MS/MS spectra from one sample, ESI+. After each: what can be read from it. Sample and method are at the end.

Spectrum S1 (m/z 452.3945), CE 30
89.059 99
133.086 100
233.242 21
239.149 80 C10H23O6+
280.299 63
298.311 25
338.124 20
412.703 22
Result: C24H54NO6+; most likely C24H50O6 as [M+NH4]+. No structure assigned. Likely class: Organooxygen compounds. It comes off at 245 s.
Ranked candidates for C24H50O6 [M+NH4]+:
- CCCCCCCCCCCCCCOCCOCCOCCOCCOCCO, p=30%
- CCCCCCCCCCCCC(C)OCCOCCOCCOCCOCCO (in silico), p=6%
- CCCCCCCCCCCC(CC)OCCOCCOCCOCCOCCO (in silico), p=3%
- none of these, p=61%

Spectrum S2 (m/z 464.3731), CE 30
74.096 100 C4H12N+
88.112 29 C5H14N+
102.128 16 C6H16N+
346.215 13
Result: Composition C28H50NO4+; not identified further. It comes off at 308 s.

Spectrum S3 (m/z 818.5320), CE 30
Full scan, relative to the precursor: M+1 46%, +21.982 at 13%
86.096 3
184.073 100 C5H15NO4P+
Result: Lipid PC 38:8;O (C46H76NO9P, [M+H]+); chains and positions are not fixed. It comes off at 274 s.

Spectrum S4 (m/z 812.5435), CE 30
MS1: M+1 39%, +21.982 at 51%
184.073 100 C5H15NO4P+
812.546 3 C44H79NO10P+ precursor
Result: Composition C44H79NO10P+; not identified further. Likely class: Glycerophospholipids. It comes off at 280 s.

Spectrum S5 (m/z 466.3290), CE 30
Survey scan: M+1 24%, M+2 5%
88.112 3
155.011 4
294.315 100 C20H40N+
295.319 5
312.326 44 C20H42NO+
392.292 10 C20H43NO4P+ (loss of C3H6O2)
448.319 16 C23H47NO5P+ (loss of H2O)
466.329 23 C23H49NO6P+ precursor
Result: C23H49NO6P+; most likely C23H48NO6P as [M+H]+. No structure assigned. Likely class: Glycerophospholipids. It comes off at 267 s.

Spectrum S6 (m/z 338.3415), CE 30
153.053 15
256.264 43 C16H34NO+ (loss of C6H10)
269.327 14
338.342 100 C22H44NO+ precursor
Result: Composition C22H44NO+; not identified further. It comes off at 306 s.

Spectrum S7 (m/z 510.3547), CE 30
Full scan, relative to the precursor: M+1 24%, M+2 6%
62.060 8 C2H8NO+
155.011 4 C3H8O5P+
338.341 6 C22H44NO+
369.336 100 C23H45O3+
370.339 5
Result: [M+H]+ of LPE 20:0, C25H52NO7P (rule-based lipid annotation). Branching and the place of the chain on the backbone are not determined. It comes off at 306 s.

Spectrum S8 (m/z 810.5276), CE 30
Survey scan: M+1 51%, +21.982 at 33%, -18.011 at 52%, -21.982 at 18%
86.096 3
184.052 4
184.073 100 C5H15NO4P+
Result: Composition C44H77NO10P+; not identified further. Likely class: Glycerophospholipids. It comes off at 273 s.
Ranked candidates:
- CCCCCC=CCC1C(=CC2OC2CCCC(=O)OC(COC(=O)CCCCCCCCCCCCCCC)COP(=O)([O-])OCC[N+](C)(C)C)C(=O)CC1O as [M+H-H2O]+, p=7%
- CCCCCC=CCC1C=CC(=O)C1=CC1OC1CCCC(=O)OC(COC(=O)CCCCCCCCCCCCCCC)COP(=O)(O)OCC[N+](C)(C)C as [M]+, p=6%
- none of these, p=87%

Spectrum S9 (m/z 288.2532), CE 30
79.103 18
88.076 44 C4H10NO+
100.966 19
101.001 18
106.086 100 C4H12NO2+
143.939 16
227.200 20 C14H27O2+ (loss of C2H7NO)
Result: Lauryl diethanolamide, CCCCCCCCCCCC(=O)N(CCO)CCO or a close isomer (C16H33NO3, [M+H]+). Likely class: Fatty Acyls. It comes off at 268 s.
Ranked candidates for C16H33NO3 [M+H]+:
- Lauryl diethanolamide, CCCCCCCCCCCC(=O)N(CCO)CCO, p=15%
- none of these, p=85%

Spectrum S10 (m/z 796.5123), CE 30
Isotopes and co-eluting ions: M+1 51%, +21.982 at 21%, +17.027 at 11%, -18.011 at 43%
86.096 5 C5H12N+
184.052 4
184.073 100 C5H15NO4P+
Result: Composition C43H75NO10P+; not identified further. Likely class: Glycerophospholipids. It comes off at 256 s.
Ranked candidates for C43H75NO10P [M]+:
- CCCc1cc(C)c(CCCCCCCCC(=O)OCC(COP(=O)(O)OCC[N+](C)(C)C)OC(=O)CCCCCCCCc2oc(CCC)c(C)c2C)o1 (in silico), p=6%
- CCCc1cc(C)c(CCCCCCCCC(=O)OC(COC(=O)CCCCCCCCc2oc(CCC)c(C)c2C)COP(=O)(O)OCC[N+](C)(C)C)o1 (in silico), p=5%
- none of these, p=89%

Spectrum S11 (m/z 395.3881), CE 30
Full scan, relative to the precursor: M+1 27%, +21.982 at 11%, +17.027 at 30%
69.070 69 C5H9+
95.085 34 C7H11+
97.101 40 C7H13+
109.101 100 C8H13+
111.117 70 C8H15+
123.116 48 C9H15+
151.149 43
200.803 30
Result: Composition C26H51O2+; not identified further. It comes off at 274 s.

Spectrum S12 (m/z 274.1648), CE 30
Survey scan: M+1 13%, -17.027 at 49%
60.072 33
101.060 39 C5H9O2+
109.064 39 C7H9O+
111.080 46 C7H11O+
113.059 46 C6H9O2+
193.121 53
239.128 100 C13H19O4+ (loss of H2O + NH3)
Result: C13H24NO5+; most likely C13H20O5 as [M+NH4]+. No structure assigned. It comes off at 278 s.

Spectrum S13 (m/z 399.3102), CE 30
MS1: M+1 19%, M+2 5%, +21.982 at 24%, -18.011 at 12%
54.968 3
57.070 10 C4H9+
71.085 9 C5H11+
88.112 5
111.044 49 C6H7O2+
113.132 4 C8H17+
157.049 100 C7H9O4+
158.053 4
325.258 4
399.305 8
Result: C23H43O5+; most likely C23H42O5 as [M+H]+. No structure assigned. Likely class: Fatty Acyls. It comes off at 262 s.

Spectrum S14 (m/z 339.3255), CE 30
57.070 40 C4H9+
69.070 77 C5H9+
71.085 29 C5H11+
83.085 69 C6H11+
97.101 100 C7H13+
111.117 57 C8H15+
114.104 24
125.133 29 C9H17+
Result: Composition C22H43O2+; not identified further. It comes off at 297 s.

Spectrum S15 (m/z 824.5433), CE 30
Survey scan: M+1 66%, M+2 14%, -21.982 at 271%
184.073 100 C5H15NO4P+
185.078 3
641.475 9
765.485 3
824.536 4 C45H79NO10P+ precursor
Result: Composition C45H79NO10P+; not identified further. It comes off at 276 s.

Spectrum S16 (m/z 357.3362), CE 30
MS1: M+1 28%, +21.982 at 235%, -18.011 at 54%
55.054 14 C4H7+
57.070 44 C4H9+
61.028 92 C2H5O2+
63.975 13
69.070 53 C5H9+
71.085 45 C5H11+
83.085 65 C6H11+
85.101 25 C6H13+
88.112 15
97.065 20 C6H9O+
97.101 100 C7H13+
111.117 87 C8H15+
123.041 20
125.133 49 C9H17+
147.857 11
246.234 14
283.115 15
Result: C22H45O3+; most likely C22H44O3 as [M+H]+. No structure assigned. It comes off at 295 s.
Ranked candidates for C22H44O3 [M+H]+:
- 20-hydroxyicosyl acetate, CC(=O)OCCCCCCCCCCCCCCCCCCCCO, p=23%
- none of these, p=77%

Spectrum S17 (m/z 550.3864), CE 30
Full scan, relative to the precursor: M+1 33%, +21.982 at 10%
86.096 5 C5H12N+
104.107 60 C5H14NO+
184.052 3
184.073 100 C5H15NO4P+
532.376 13 C28H55NO6P+ (loss of H2O)
550.384 21 C28H57NO7P+ precursor
Result: Level 3: LPC 20:1 | C28H56NO7P | [M+H]+. It comes off at 242 s.

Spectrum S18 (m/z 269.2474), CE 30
64.941 86
69.070 87 C5H9+
112.096 81
123.116 100 C9H15+
Result: Composition C17H33O2+; not identified further. It comes off at 252 s.

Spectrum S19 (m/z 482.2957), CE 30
59.060 26
88.112 44 C5H14N+
89.060 100 C4H9O2+
97.064 30 C6H9O+
133.086 69 C6H13O3+
177.112 33 C8H17O4+
283.175 46 C12H27O7+
460.522 27
Result: Composition C22H44NO10+; not identified further. It comes off at 290 s.

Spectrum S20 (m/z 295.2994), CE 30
57.033 82 C3H5O+
69.070 27 C5H9+
95.085 65 C7H11+
97.101 43 C7H13+
109.101 100 C8H13+
123.080 35
123.117 77 C9H15+
158.098 29
Result: Composition C20H39O+; not identified further. It comes off at 297 s.
Ranked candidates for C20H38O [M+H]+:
- icos-11-en-3-one, CCCCCCCCC=CCCCCCCCC(=O)CC, p=8%
- none of these, p=92%

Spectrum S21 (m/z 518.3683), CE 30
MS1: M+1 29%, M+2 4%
159.065 100 C7H11O4+
265.252 6 C18H33O+
381.299 49 C23H41O4+
Result: Composition C27H52NO8+; not identified further. It comes off at 248 s.

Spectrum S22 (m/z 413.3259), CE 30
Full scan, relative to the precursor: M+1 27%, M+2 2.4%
57.033 72 C3H5O+
57.070 13 C4H9+
67.054 19 C5H7+
69.070 23 C5H9+
75.044 100 C3H7O2+
81.070 24 C6H9+
83.085 26 C6H11+
87.044 9 C4H7O2+
88.112 9
95.085 43 C7H11+
97.101 27 C7H13+
109.101 24 C8H13+
111.081 8 C7H11O+
111.117 15 C8H15+
121.101 31 C9H13+
123.116 11 C9H15+
131.070 35 C6H11O3+
135.117 29 C10H15+
149.133 15 C11H17+
165.164 7 C12H21+
265.254 30
413.324 27 C24H45O5+ precursor
Result: Composition C24H45O5+; not identified further. It comes off at 248 s.

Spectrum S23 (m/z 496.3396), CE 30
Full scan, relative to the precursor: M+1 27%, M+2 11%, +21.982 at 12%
88.112 8 C5H14N+
89.059 29
97.065 7 C6H9O+
133.086 26
283.174 12
294.305 6
324.326 9 C21H42NO+
355.320 100 C22H43O3+
366.129 7
Result: LPE 19:0, C24H50NO7P, [M+H]+; lysophosphatidylethanolamine by its class-specific fragments. Branching and the place of the chain on the backbone are not determined. It comes off at 266 s.

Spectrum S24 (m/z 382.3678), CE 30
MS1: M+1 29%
50.965 5
55.054 10 C4H7+
62.060 77 C2H8NO+
83.085 14 C6H11+
95.085 4 C7H11+
283.263 100 C18H35O2+ (loss of C6H13N)
300.290 69 C18H38NO2+ (loss of C6H10)
382.367 47 C24H48NO2+ precursor
Result: [M+H]+ of NAE 22:1, C24H47NO2 (rule-based lipid annotation). It comes off at 276 s.

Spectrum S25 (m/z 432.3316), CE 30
59.060 32
73.969 15
88.112 75
99.044 20 C5H7O2+
99.060 16
116.007 16
119.085 26 C9H11+
159.065 100 C7H11O4+
264.810 16
355.285 77
403.834 19
Result: Composition C23H46NO6+; not identified further. It comes off at 301 s.

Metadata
Source: Caenorhabditis elegans
Acquired on: Thermo Orbitrap ID-X Tribrid
Run details: time: day 1 adult; method: positive mode lipidomics, C18; medium: NGM plates with OP50, 51 mM NaCl; material: whole worms (day 1 adults); genotype: osm-8(dr170) mutant; sample source: C.Elegans tissue
Project: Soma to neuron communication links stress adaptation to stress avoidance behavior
